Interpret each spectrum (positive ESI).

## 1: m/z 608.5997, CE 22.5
STRONG: 278.2841 [C19H36N+]
MEDIUM: 296.2962 [C19H38NO+] / 590.5869 [C39H76NO2+]
WEAK: 88.1124 / 250.2549 / 264.2696 [C18H34N+] / 266.2832 [C18H36N+] / 333.9072 / 507.1943 / 572.5730 [C39H74NO+]
Call: Likely formula C39H77NO3 ([M+H]+, ion C39H78NO3+). Likely class: Sphingolipids. Confidence 0.97. RT = 10.9 min

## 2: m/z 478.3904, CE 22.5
STRONG: 88.1121 [C5H14N+]
WEAK: 102.1277
Call: The ion is C29H52NO4+. Confidence 0.97. RT = 10.9 min

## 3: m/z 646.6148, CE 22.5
STRONG: 262.2531 [C18H32N+]
MEDIUM: 264.2683 [C18H34N+] / 280.2646 [C18H34NO+] / 628.6021 [C42H78NO2+]
WEAK: 102.1275 [C6H16N+] / 117.9819 / 282.2792 [C18H36NO+] / 528.1144 / 610.5958 [C42H76NO+]
Call: Lipid: Cer 42:3;O2 (C42H79NO3, [M+H]+). Only the total of carbons and double bonds is known. RT = 11.0 min

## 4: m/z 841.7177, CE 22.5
STRONG: 184.0734 [C5H15NO4P+]
Call: Lipid: SM 44:2;O2 (C49H97N2O6P, [M+H]+). RT = 11.0 min

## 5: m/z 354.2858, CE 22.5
STRONG: 103.0754 [C5H11O2+]
WEAK: 59.0494 [C3H7O+] / 87.0441 [C4H7O2+] / 88.1122 / 119.0705 [C5H11O3+] / 163.1328 / 175.1329 [C9H19O3+] / 274.9006
Call: Likely formula C17H36O6 ([M+NH4]+, ion C17H40NO6+). Likely class: Organooxygen compounds. Confidence 0.93. RT = 11.0 min.
Candidates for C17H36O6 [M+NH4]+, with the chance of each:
CCCCOCCOCCOCOCCOCCOCCCC: 0.24
not listed: 0.76

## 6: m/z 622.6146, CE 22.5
STRONG: 604.6021 [C40H78NO2+]
WEAK: 256.2649 [C16H34NO+] / 266.2839 [C18H36N+] / 284.2944 [C18H38NO+] / 386.8371 / 426.8295 / 506.7950 / 524.8068 / 586.5897 / 622.6140 [C40H80NO3+ precursor]
Call: Likely formula C40H79NO3 ([M+H]+, ion C40H80NO3+). Confidence 0.95. RT = 11.0 min

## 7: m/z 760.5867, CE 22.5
STRONG: 184.0734 [C5H15NO4P+]
WEAK: 88.1125 / 102.9925 / 123.0266 / 243.8206 / 342.3152 / 710.1274 / 760.5884 [C42H83NO8P+ precursor]
Call: Level 3: PC 34:1 | C42H82NO8P | [M+H]+. RT = 11.0 min

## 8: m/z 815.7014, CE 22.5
STRONG: 184.0733 [C5H15NO4P+]
WEAK: 674.6184
Call: Level 3: SM 42:1;O2 | C47H95N2O6P | [M+H]+. RT = 11.0 min

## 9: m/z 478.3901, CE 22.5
STRONG: 88.1121 [C5H14N+]
WEAK: 102.1279
Call: The ion is C29H52NO4+. Confidence 0.97. RT = 11.1 min

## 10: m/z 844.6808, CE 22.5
STRONG: 184.0734 [C5H15NO4P+]
WEAK: 844.6705 [C48H95NO8P+ precursor]
Call: Lipid: PC 40:1 (C48H94NO8P, [M+H]+). Sum composition; the individual chains are not resolved. RT = 11.1 min

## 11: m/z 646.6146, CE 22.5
STRONG: 264.2682 [C18H34N+]
MEDIUM: 628.6028 [C42H78NO2+]
WEAK: 252.2698 [C17H34N+] / 282.2796 [C18H36NO+] / 444.3539
Call: Level 3: Cer 18:1;O2/24:2 | C42H79NO3 | [M+H]+. Double-bond positions are not determined. RT = 11.1 min

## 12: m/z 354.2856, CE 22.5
STRONG: 103.0754 [C5H11O2+]
WEAK: 59.0494 [C3H7O+] / 87.0441 / 101.0963 / 119.0704 [C5H11O3+] / 175.1332 [C9H19O3+]
Call: Likely formula C17H36O6 ([M+NH4]+, ion C17H40NO6+). Likely class: Organooxygen compounds. Confidence 0.92. RT = 11.1 min.
Candidates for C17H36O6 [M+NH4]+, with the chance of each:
CCCCOCCOCCOCOCCOCCOCCCC: 0.24
not listed: 0.76

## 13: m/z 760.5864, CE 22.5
STRONG: 184.0734 [C5H15NO4P+]
WEAK: 77.8932 / 100.1311 / 311.3409 / 750.8417 / 760.5810 [C42H83NO8P+ precursor]
Call: Lipid: PC 34:1 (C42H82NO8P, [M+H]+). RT = 11.1 min

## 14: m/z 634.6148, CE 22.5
STRONG: 262.2528 [C18H32N+]
MEDIUM: 616.6027 [C41H78NO2+]
WEAK: 250.2527 [C17H32N+] / 264.2687 [C18H34N+] / 280.2633 [C18H34NO+] / 586.5924 / 598.5914 [C41H76NO+]
Call: Likely formula C41H79NO3 ([M+H]+, ion C41H80NO3+). Likely class: Fatty Acyls. Confidence 0.96. RT = 11.2 min

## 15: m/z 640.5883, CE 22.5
STRONG: 313.2735 [C19H37O3+] / 367.3203 [C23H43O3+] / 605.5513 [C39H73O4+]
WEAK: 88.1122 [C5H14N+] / 95.0854 / 101.0433 / 210.9555 / 339.2919
Call: Lipid: DG 16:0_20:1 (C39H74O5, [M+NH4]+). Double-bond positions are not determined. RT = 11.2 min

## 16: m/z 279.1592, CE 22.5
STRONG: 149.0234 [C8H5O3+]
WEAK: 57.0702 / 205.0859
Call: The ion is C16H23O4+. Confidence 1.00. RT = 11.2 min.
Candidates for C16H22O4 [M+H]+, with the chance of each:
Dibutyl phthalate, CCCCOC(=O)c1ccccc1C(=O)OCCCC: 0.44
Diisobutyl phthalate, CC(C)COC(=O)c1ccccc1C(=O)OCC(C)C: 0.07
Butyl isobutyl phthalate, CCCCOC(=O)c1ccccc1C(=O)OCC(C)C: 0.06
Octyl hydrogen phthalate, CCCCCCCCOC(=O)c1ccccc1C(=O)O: 0.04
not listed: 0.39

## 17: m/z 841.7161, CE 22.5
STRONG: 184.0734 [C5H15NO4P+]
WEAK: 182.0053 / 189.0976 / 338.2975 / 407.9576 / 773.9822
Call: sphingomyelin; SM 44:2;O2; C49H97N2O6P; [M+H]+. Sum composition; the individual chains are not resolved. RT = 11.3 min

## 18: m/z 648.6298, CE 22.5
STRONG: 264.2683 [C18H34N+]
MEDIUM: 278.2834 [C19H36N+] / 630.6167 [C42H80NO2+]
WEAK: 252.2671 [C17H34N+] / 264.2394 / 282.2791 [C18H36NO+] / 600.6116 / 612.6076 [C42H78NO+]
Call: Level 3: Cer 18:1;O2/24:1 | C42H81NO3 | [M+H]+. RT = 11.3 min

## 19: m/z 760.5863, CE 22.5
STRONG: 184.0733 [C5H15NO4P+]
WEAK: 53.9399 / 146.9705 / 281.6922 / 630.7051 / 760.5868 [C42H83NO8P+ precursor]
Call: Level 3: PC 34:1 | C42H82NO8P | [M+H]+. RT = 11.3 min

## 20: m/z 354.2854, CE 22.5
STRONG: 103.0754 [C5H11O2+]
WEAK: 59.0495 [C3H7O+] / 87.0442 [C4H7O2+] / 119.0698 [C5H11O3+] / 163.1331 / 175.1328 [C9H19O3+]
Call: Likely formula C17H36O6 ([M+NH4]+, ion C17H40NO6+). Likely class: Organooxygen compounds. Confidence 0.93. RT = 11.3 min.
Candidates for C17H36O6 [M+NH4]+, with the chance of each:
CCCCOCCOCCOCOCCOCCOCCCC: 0.24
not listed: 0.76

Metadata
Species: Homo sapiens
Acquired on: Thermo Q Exactive Orbitrap
Method: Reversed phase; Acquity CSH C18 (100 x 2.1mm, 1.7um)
Treatment: untreated control
Material: HepG2 cells
Time: 24 h
Strain: HepG2
Sample: variable: Control
Project: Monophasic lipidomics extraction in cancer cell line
